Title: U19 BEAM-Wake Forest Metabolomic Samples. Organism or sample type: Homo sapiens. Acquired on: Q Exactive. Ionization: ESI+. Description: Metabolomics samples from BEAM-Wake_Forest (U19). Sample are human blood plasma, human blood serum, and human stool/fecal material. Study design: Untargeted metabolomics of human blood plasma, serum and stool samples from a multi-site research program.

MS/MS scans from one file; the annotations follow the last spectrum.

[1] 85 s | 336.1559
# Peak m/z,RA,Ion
70.0654,0.038,
84.0808,0.044,C5H10N+
85.0286,0.065,C4H5O2+
87.0441,0.039,
101.0598,0.061,C5H9O2+
113.0598,0.046,C6H9O2+
143.0705,0.129,C7H11O3+
207.1133,0.080,C11H15N2O2+
230.1287,0.064,C13H16N3O+
240.1136,0.059,C14H14N3O+
246.1237,0.204,C13H16N3O2+
258.1237,0.374,C14H16N3O2+
259.1274,0.069,
272.1394,0.074,C15H18N3O2+
276.1343,1.000,C14H18N3O3+
277.1377,0.124,
282.1234,0.060,C16H16N3O2+
300.1342,0.192,C16H18N3O3+
301.1375,0.044,
306.1449,0.062,C15H20N3O4+
318.1449,0.238,C16H20N3O4+
336.1576,0.173,C16H22N3O5+ (precursor)
[2] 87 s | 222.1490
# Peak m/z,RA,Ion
55.0547,0.091,C4H7+
59.0496,0.025,C3H7O+
73.0287,0.049,C3H5O2+
83.0493,0.036,C5H7O+
89.0597,0.024,
101.0598,0.130,C5H9O2+
113.9638,0.031,
122.0966,0.484,C8H12N+
123.1000,0.034,
124.0759,0.025,C7H10NO+
136.0760,0.029,C8H10NO+
137.9645,0.030,
141.9589,0.034,
155.9749,0.044,
156.9824,0.024,
159.9692,0.028,
163.0390,0.026,
177.9567,0.026,
200.9727,0.041,
206.0812,0.024,
207.0763,0.036,
222.1489,1.000,C13H20NO2+ (precursor)
[3] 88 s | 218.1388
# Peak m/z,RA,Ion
61.0401,0.221,
84.0808,0.188,
85.0649,0.834,C5H9O+
87.0441,0.310,C4H7O2+
90.0550,0.216,
97.0648,0.207,C6H9O+
99.0441,0.428,C5H7O2+
107.0857,0.189,C8H11+
109.0648,0.216,C7H9O+
111.0808,0.188,C7H11O+
125.0965,0.178,C8H13O+
137.0602,0.300,C8H9O2+
148.0968,0.183,
149.0960,0.181,
154.1230,0.195,C9H16NO+
155.1067,0.289,C9H15O2+
165.0911,0.493,C10H13O2+
167.1068,0.761,
172.1332,0.263,C9H18NO2+
172.9525,0.233,
183.1019,1.000,C10H15O3+
200.1283,0.221,C10H18NO3+
[4] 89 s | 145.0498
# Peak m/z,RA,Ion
55.0547,0.131,C4H7+
57.0340,0.083,C3H5O+
69.0338,0.076,C4H5O+
71.0495,0.292,C4H7O+
81.0336,0.149,C5H5O+
83.0493,0.062,C5H7O+
83.0857,0.103,
84.9598,0.115,
85.0285,0.245,C4H5O2+
98.0601,0.084,
98.0965,0.058,
99.0441,1.000,C5H7O2+
100.0475,0.063,
100.0757,0.060,
100.1121,0.241,
103.9556,0.058,
121.9664,0.121,
122.0194,0.168,
127.0393,0.235,C6H7O3+
127.0757,0.172,
128.0709,0.077,
145.0498,0.178,C6H9O4+ (precursor)
[5] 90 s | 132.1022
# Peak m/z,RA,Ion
69.0338,0.035,
69.0702,0.052,C5H9+
72.9374,0.338,
86.0965,1.000,C5H12N+
87.0442,0.192,C4H7O2+
87.0999,0.057,
90.9478,0.096,
113.9639,0.284,
114.0916,0.081,C6H12NO+
132.1023,0.172,C6H14NO2+ (precursor)
[6] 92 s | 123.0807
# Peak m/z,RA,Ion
55.0547,0.077,C4H7+
56.9652,0.058,
67.0546,0.383,C5H7+
68.0499,0.046,
69.0338,0.080,C4H5O+
70.0129,0.099,
79.0181,0.208,C5H3O+
79.0544,0.226,C6H7+
80.0496,0.110,
81.0336,0.044,C5H5O+
81.0700,0.422,C6H9+
88.0233,0.049,
93.0699,0.089,C7H9+
95.0492,0.169,C6H7O+
95.0856,0.536,C7H11+
96.0444,0.190,
96.0808,0.093,
97.0650,0.062,C6H9O+
100.0244,0.116,
105.0700,0.104,C8H9+
112.0395,0.131,
123.0807,1.000,C8H11O+ (precursor)
[7] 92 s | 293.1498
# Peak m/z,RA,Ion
55.0547,0.062,C4H7+
70.0654,0.235,C4H8N+
71.0494,0.070,C4H7O+
81.0336,0.095,C5H5O+
81.0699,0.067,C6H9+
83.0491,0.083,C5H7O+
84.0807,0.077,C5H10N+
86.0966,0.184,C5H12N+
96.0444,0.314,C5H6NO+
111.0806,0.170,C7H11O+
114.0552,0.422,C5H8NO2+
116.0709,0.202,C5H10NO2+
119.0163,0.119,
120.0810,0.133,C8H10N+
123.0441,0.061,C7H7O2+
136.0761,0.307,C8H10NO+
166.0863,0.116,C9H12NO2+
182.0814,0.080,C9H12NO3+
247.1072,0.069,C13H15N2O3+
274.1071,0.076,
275.1389,0.109,C15H19N2O3+
293.1492,1.000,C15H21N2O4+ (precursor)
[8] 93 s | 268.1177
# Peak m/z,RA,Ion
55.0547,0.165,C4H7+
59.0496,0.036,C3H7O+
70.0653,0.053,C4H8N+
73.0286,0.035,C3H5O2+
82.0652,0.047,C5H8N+
83.0492,0.066,C5H7O+
84.0808,0.042,C5H10N+
88.0393,0.036,C3H6NO2+
96.0444,0.313,C5H6NO+
97.0477,0.033,
101.0598,0.382,C5H9O2+
108.0807,0.036,C7H10N+
138.0917,0.041,C8H12NO+
150.0552,0.105,C8H8NO2+
152.0706,0.046,C8H10NO2+
154.0862,0.052,C8H12NO2+
156.1020,0.040,C8H14NO2+
168.0657,0.200,C8H10NO3+
245.0109,0.061,
250.1074,0.139,C13H16NO4+
251.1389,0.035,
268.1179,1.000,C13H18NO5+ (precursor)
[9] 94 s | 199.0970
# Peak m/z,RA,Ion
85.0285,0.202,C4H5O2+
93.0699,0.252,C7H9+
95.0492,0.140,C6H7O+
95.0855,0.125,C7H11+
99.0441,0.777,C5H7O2+
109.0649,0.097,C7H9O+
121.0650,0.231,C8H9O+
123.0806,0.194,C8H11O+
125.0600,0.141,C7H9O2+
127.0393,0.110,C6H7O3+
127.0756,0.184,C7H11O2+
128.9510,0.182,
131.9745,0.128,
135.0808,0.151,C9H11O+
137.0965,0.163,C9H13O+
141.0914,0.117,C8H13O2+
155.1067,0.228,C9H15O2+
165.0911,0.341,
181.0861,1.000,C10H13O3+
182.0897,0.115,
183.1019,0.577,
199.0969,0.092,C10H15O4+ (precursor)
[10] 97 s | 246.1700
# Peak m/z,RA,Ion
74.0966,0.063,
81.0336,0.155,C5H5O+
83.0494,0.069,C5H7O+
84.0809,0.071,
85.0649,0.236,C5H9O+
93.0699,0.069,C7H9+
99.0441,0.097,C5H7O2+
109.0650,0.069,C7H9O+
121.1013,0.102,C9H13+
123.0806,0.082,C8H11O+
124.0874,0.149,
125.0600,0.189,C7H9O2+
137.0964,0.121,C9H13O+
147.0806,0.062,C10H11O+
165.0910,0.413,C10H13O2+
167.1068,0.289,C10H15O2+
183.1019,1.000,C10H15O3+
184.1050,0.117,
200.1282,0.069,C10H18NO3+
211.0968,0.078,
224.9271,0.082,
246.1699,0.118,C12H24NO4+ (precursor)
[11] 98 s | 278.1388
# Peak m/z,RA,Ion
55.0547,0.105,C4H7+
72.0810,0.065,C4H10N+
83.0492,0.083,C5H7O+
84.0809,0.111,C5H10N+
87.0441,0.062,C4H7O2+
99.0441,0.074,C5H7O2+
101.0598,0.308,C5H9O2+
107.0855,0.061,C8H11+
109.1013,0.071,C8H13+
121.0887,0.069,C8H11N+•
123.0804,0.077,C8H11O+
143.0705,0.106,C7H11O3+
149.0962,0.160,C10H13O+
166.0863,0.265,C9H12NO2+
178.0865,0.304,C10H12NO2+
207.1380,0.249,C13H19O2+
225.1123,0.067,C12H17O4+
225.1483,0.103,
233.1646,0.165,
260.0912,0.090,
260.1280,0.077,C15H18NO3+
278.1385,1.000,C15H20NO4+ (precursor)
[12] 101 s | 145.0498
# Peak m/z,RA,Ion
55.0547,0.047,C4H7+
57.0340,0.060,C3H5O+
69.0338,0.067,C4H5O+
71.0494,0.242,C4H7O+
81.0337,0.109,C5H5O+
81.0700,0.229,
83.0493,0.054,C5H7O+
84.9598,0.107,
85.0285,0.226,C4H5O2+
98.0601,0.063,
99.0441,1.000,C5H7O2+
100.0475,0.057,
100.0757,0.051,
100.1121,0.201,
101.0599,0.041,C5H9O2+
110.0601,0.042,
121.9664,0.114,
122.0195,0.119,
127.0392,0.224,C6H7O3+
127.0757,0.043,
128.0708,0.081,
145.0499,0.154,C6H9O4+ (precursor)
[13] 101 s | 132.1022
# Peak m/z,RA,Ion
69.0338,0.039,
69.0702,0.050,C5H9+
72.9374,0.365,
86.0965,1.000,C5H12N+
87.0441,0.148,C4H7O2+
87.0999,0.061,
88.0042,0.036,
90.9477,0.132,
97.0284,0.035,
113.9639,0.322,
114.0916,0.061,C6H12NO+
122.0194,0.032,
132.1022,0.126,C6H14NO2+ (precursor)
[14] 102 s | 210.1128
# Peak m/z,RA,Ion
55.0548,0.015,C4H7+
69.0702,0.034,C5H9+
73.0287,0.024,C3H5O2+
73.0650,0.021,C4H9O+
87.0441,0.015,C4H7O2+
96.0444,0.327,C5H6NO+
97.0478,0.015,
101.0598,0.017,C5H9O2+
105.0336,0.062,C7H5O+
110.0602,0.030,C6H8NO+
149.0599,0.108,C9H9O2+
164.1073,0.011,
165.0548,0.013,C9H9O3+
167.0705,0.018,C9H11O3+
187.9172,0.013,
193.0977,0.012,
193.9305,0.039,
210.1128,1.000,C11H16NO3+ (precursor)
[15] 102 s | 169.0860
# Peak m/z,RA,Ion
79.0544,0.230,C6H7+
81.0700,0.249,C6H9+
89.0597,0.105,C4H9O2+
93.0700,0.127,C7H9+
95.0492,0.392,C6H7O+
95.0856,0.640,C7H11+
97.0649,0.169,C6H9O+
99.0078,0.100,C4H3O3+
105.0701,0.158,C8H9+
107.0856,0.121,C8H11+
109.0286,0.280,C6H5O2+
109.0650,0.308,C7H9O+
111.0442,0.245,C6H7O2+
113.0600,0.115,C6H9O2+
123.0806,1.000,C8H11O+
124.0760,0.528,
125.0599,0.180,C7H9O2+
141.0550,0.293,C7H9O3+
151.0755,0.303,C9H11O2+
152.0707,0.094,
153.0913,0.115,
169.0861,0.299,C9H13O3+ (precursor)
[16] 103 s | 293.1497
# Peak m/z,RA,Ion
55.0547,0.032,C4H7+
70.0655,0.289,C4H8N+
72.0810,0.026,C4H10N+
81.0336,0.046,C5H5O+
83.0493,0.092,C5H7O+
84.0811,0.023,C5H10N+
85.0286,0.068,C4H5O2+
86.0965,0.051,C5H12N+
96.0444,0.268,C5H6NO+
101.0598,0.027,C5H9O2+
114.0552,0.478,C5H8NO2+
115.0584,0.028,
116.0708,0.275,C5H10NO2+
117.0740,0.024,
120.0812,0.052,C8H10N+
136.0760,0.146,C8H10NO+
152.1073,0.078,C9H14NO+
166.0861,0.034,C9H12NO2+
198.1129,0.032,C10H16NO3+
260.1031,0.032,
278.1135,0.044,
293.1495,1.000,C15H21N2O4+ (precursor)
[17] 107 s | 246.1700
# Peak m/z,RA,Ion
69.0702,0.052,C5H9+
86.0965,1.000,C5H12N+
87.0999,0.086,
132.1022,0.032,
156.0809,0.120,
165.0913,0.058,C10H13O2+
183.1020,0.168,C10H15O3+
230.0814,0.032,
[18] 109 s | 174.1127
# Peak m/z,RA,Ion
67.0546,0.034,
69.0702,0.063,C5H9+
83.0857,0.058,C6H11+
87.0442,0.119,C4H7O2+
93.0700,0.038,
95.0856,0.100,C7H11+
97.0650,0.097,C6H9O+
100.1120,0.037,
106.9921,0.100,
110.0602,0.032,
111.0807,0.114,C7H11O+
125.0028,0.120,
126.0916,0.035,
128.1071,0.062,C7H14NO+
128.1438,0.032,
138.0918,0.086,C8H12NO+
139.0758,0.161,C8H11O2+
141.0911,0.056,
156.1020,1.000,C8H14NO2+
157.1054,0.097,
158.0028,0.045,
174.1128,0.136,C8H16NO3+ (precursor)
[19] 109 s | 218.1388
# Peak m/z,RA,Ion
95.0856,0.030,
99.0441,0.296,C5H7O2+
123.0807,0.070,C8H11O+
125.0600,0.039,
127.0756,0.072,C7H11O2+
137.0965,0.073,C9H13O+
141.0914,0.053,C8H13O2+
147.0808,0.033,
155.1068,0.141,C9H15O2+
165.0912,0.274,C10H13O2+
166.0944,0.034,
183.1020,1.000,C10H15O3+
184.1053,0.124,
[20] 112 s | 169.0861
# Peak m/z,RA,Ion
67.0546,0.045,C5H7+
79.0544,0.120,C6H7+
81.0701,0.194,C6H9+
95.0856,0.352,C7H11+
97.0648,0.046,C6H9O+
100.0757,0.038,
105.0701,0.099,C8H9+
107.0857,0.066,C8H11+
109.0286,0.119,C6H5O2+
109.0650,1.000,C7H9O+
110.0683,0.087,
111.0443,0.556,C6H7O2+
123.0807,0.633,C8H11O+
124.0842,0.057,
125.0600,0.051,C7H9O2+
126.0315,0.035,
141.0550,0.149,C7H9O3+
141.0914,0.039,
151.0756,0.353,C9H11O2+
152.0789,0.044,
155.0343,0.044,
169.0861,0.089,C9H13O3+ (precursor)

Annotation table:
1 (336.1559): Ion C16H22N3O5+, likely [M+H]+ of C16H21N3O5; structure open.
2 (222.1490): Ion formula C13H20NO2+; adduct and structure open.
3 (218.1388): Ion formula C10H20NO4+; adduct and structure open. Confidence 1.00.
4 (145.0498): Ion formula C6H9O4+; adduct and structure open. Possibly formed in the source.
5 (132.1022): Ion C6H14NO2+, likely [M+H]+ of C6H13NO2; structure open. Likely class: Carboxylic acids and derivatives.
Ranked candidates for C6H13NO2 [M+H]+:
- Leucine, CC(C)CC(N)C(=O)O (11%)
- Isoleucine, CCC(C)C(N)C(=O)O (11%)
- Norleucine, CCCCC(N)C(=O)O (5%)
- not listed (73%)
6 (123.0807): Ion formula C8H11O+; adduct and structure open. Possibly formed in the source.
7 (293.1498): Tentative composition C15H21N2O4+. Confidence 0.85.
8 (268.1177): Ion formula C13H18NO5+; adduct and structure open. Confidence 0.98.
9 (199.0970): Ion formula C10H15O4+; adduct and structure open.
10 (246.1700): Ion C12H24NO4+, likely [M+NH4]+ of C12H20O4; structure open.
11 (278.1388): Ion C15H20NO4+, likely [M+H]+ of C15H19NO4; structure open. Confidence 0.77.
12 (145.0498): Ion formula C6H9O4+; adduct and structure open.
13 (132.1022): Ion C6H14NO2+, likely [M+H]+ of C6H13NO2; structure open. Confidence 0.98.
Ranked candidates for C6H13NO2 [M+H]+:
- Leucine, CC(C)CC(N)C(=O)O (22%)
- Isoleucine, CCC(C)C(N)C(=O)O (12%)
- Norleucine, CCCCC(N)C(=O)O (5%)
- not listed (61%)
14 (210.1128): Ion formula C11H16NO3+; adduct and structure open. Confidence 0.96.
15 (169.0860): Ion formula C9H13O3+; adduct and structure open.
16 (293.1497): Tentative composition C15H21N2O4+. Confidence 0.78.
17 (246.1700): Ion formula C12H24NO4+; adduct and structure open. Confidence 0.99.
18 (174.1127): Ion C8H16NO3+, likely [M+H]+ of C8H15NO3; structure open. Confidence 0.78.
19 (218.1388): Ion C10H20NO4+, likely [M+NH4]+ of C10H16O4; structure open.
Ranked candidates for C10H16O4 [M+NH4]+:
- 6,9-dioxo-decanoic acid, CC(=O)CCC(=O)CCCCC(=O)O (18%)
- not listed (82%)
20 (169.0861): Ion formula C9H13O3+; adduct and structure open. Confidence 1.00.
